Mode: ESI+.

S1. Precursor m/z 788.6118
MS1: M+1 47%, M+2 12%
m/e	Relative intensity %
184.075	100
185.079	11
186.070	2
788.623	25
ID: PC 36:1, C44H86NO8P, [M+H]+; phosphatidylcholine by its class-specific fragments. RT 5.0 min. CE 20.

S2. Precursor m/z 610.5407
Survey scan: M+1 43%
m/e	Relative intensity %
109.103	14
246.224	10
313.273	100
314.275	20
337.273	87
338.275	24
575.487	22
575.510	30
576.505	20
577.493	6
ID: The ion is C37H72NO5+. Likely class: Glycerolipids. (p = 0.99). RT 5.2 min. CE 20.
Annotated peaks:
313.273 C19H37O3+
337.273 C21H37O3+

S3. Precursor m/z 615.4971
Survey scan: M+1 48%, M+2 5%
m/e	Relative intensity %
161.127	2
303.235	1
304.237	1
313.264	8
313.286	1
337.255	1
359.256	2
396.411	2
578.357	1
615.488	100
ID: Unknown. RT 5.2 min. CE 20.

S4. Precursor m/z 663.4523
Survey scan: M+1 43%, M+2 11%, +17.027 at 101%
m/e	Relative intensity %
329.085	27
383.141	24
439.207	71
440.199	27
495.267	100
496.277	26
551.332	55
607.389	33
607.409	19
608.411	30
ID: Formula C42H63O4P, ion [M+H]+. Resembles Tris(2,4-di-tert-butylphenyl)phosphate (CC(C)(C)c1ccc(OP(=O)(Oc2ccc(C(C)(C)C)cc2C(C)(C)C)Oc2ccc(C(C)(C)C)cc2C(C)(C)C)c(C(C)(C)C)c1) but not peak for peak; possibly an isomer. (Organic phosphoric acids and derivatives). RT 5.2 min. CE 20.
Annotated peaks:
383.141 C22H24O4P+
439.207 C26H32O4P+
495.267 C30H40O4P+
551.332 C34H48O4P+
607.389 C38H56O4P+ loss of C4H8

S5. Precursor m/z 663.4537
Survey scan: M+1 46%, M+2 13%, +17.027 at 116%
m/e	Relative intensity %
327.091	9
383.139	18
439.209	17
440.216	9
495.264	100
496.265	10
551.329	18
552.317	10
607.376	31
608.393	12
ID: The ion is C42H64O4P+. Likely class: Organic phosphoric acids and derivatives. (p = 0.97). RT 5.3 min. CE 20.
Annotated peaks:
383.139 C22H24O4P+
495.264 C30H40O4P+
551.329 C34H48O4P+
Chance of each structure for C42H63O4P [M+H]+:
16% Tris(2,4-di-tert-butylphenyl)phosphate, CC(C)(C)c1ccc(OP(=O)(Oc2ccc(C(C)(C)C)cc2C(C)(C)C)Oc2ccc(C(C)(C)C)cc2C(C)(C)C)c(C(C)(C)C)c1
5% tris(2,3-ditert-butylphenyl) phosphate, CC(C)(C)c1cccc(OP(=O)(Oc2cccc(C(C)(C)C)c2C(C)(C)C)Oc2cccc(C(C)(C)C)c2C(C)(C)C)c1C(C)(C)C
4% tris(2,5-ditert-butylphenyl) phosphate, CC(C)(C)c1ccc(C(C)(C)C)c(OP(=O)(Oc2cc(C(C)(C)C)ccc2C(C)(C)C)Oc2cc(C(C)(C)C)ccc2C(C)(C)C)c1
75% something else

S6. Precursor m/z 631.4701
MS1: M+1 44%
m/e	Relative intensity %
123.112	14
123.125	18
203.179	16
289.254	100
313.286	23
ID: Best ion formula, uncertain: C37H68KO5+. RT 5.3 min. CE 20.
Annotated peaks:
203.179 C15H23+
289.254 C20H33O+

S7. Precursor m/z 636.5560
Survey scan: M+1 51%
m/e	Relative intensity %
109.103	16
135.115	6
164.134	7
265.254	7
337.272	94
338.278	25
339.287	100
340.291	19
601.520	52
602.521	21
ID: Lipid: DG 18:1_18:2 (C39H70O5, [M+NH4]+). RT 5.3 min. CE 20.
Annotated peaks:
265.254 C18H33O+
337.272 C21H37O3+
339.287 C21H39O3+
601.520 C39H69O4+ loss of H2O + NH3

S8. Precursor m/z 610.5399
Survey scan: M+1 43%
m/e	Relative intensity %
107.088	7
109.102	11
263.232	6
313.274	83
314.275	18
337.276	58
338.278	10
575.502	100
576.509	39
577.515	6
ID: diacylglycerol; DG 16:0_18:2; C37H68O5; [M+NH4]+. RT 5.3 min. CE 20.
Annotated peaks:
109.102 C8H13+
313.274 C19H37O3+
337.276 C21H37O3+
575.502 C37H67O4+ loss of H2O + NH3

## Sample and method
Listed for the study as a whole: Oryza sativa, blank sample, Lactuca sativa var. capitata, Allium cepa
Mass spectrometer: Waters Xevo G2 Q-Tof
This injection: biomaterial provider: National BioResource Project; strain: W1185; organism: Oryza glumipatula
Title: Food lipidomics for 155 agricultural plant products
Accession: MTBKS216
